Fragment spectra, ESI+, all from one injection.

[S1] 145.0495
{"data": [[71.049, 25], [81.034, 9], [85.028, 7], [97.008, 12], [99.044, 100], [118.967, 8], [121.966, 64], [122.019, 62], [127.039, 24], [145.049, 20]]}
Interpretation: Fragment formulas: 127.039 C6H7O3+, 99.044 C5H7O2+, 71.049 C4H7O+. Composition C6H9O4+; not identified further. Confidence 0.98. RT 108 s.

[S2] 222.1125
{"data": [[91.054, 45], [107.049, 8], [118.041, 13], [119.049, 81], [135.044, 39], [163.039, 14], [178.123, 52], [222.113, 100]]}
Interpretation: Fragments: 178.123 C11H16NO+, 163.039 C9H7O3+, 135.044 C8H7O2+, 119.049 C8H7O+, 107.049 C7H7O+, 91.054 C7H7+. Composition C12H16NO3+; not identified further. Confidence 1.00. RT 104 s.

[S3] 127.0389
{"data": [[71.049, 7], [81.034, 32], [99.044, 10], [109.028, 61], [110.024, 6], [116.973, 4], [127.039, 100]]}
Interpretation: Main product ions: 109.028 C6H5O2+, 99.044 C5H7O2+, 81.034 C5H5O+, 71.049 C4H7O+. Composition C6H7O3+; not identified further. Confidence 1.00. RT 105 s.

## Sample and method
Mass spectrometer: Q Exactive
Study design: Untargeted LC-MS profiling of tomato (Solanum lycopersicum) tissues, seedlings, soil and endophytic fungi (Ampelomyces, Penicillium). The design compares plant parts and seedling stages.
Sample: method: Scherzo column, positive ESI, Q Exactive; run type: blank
Title: Tomato Endophyte Positive Mode
Tags: Tomato, Endophyte
Accession: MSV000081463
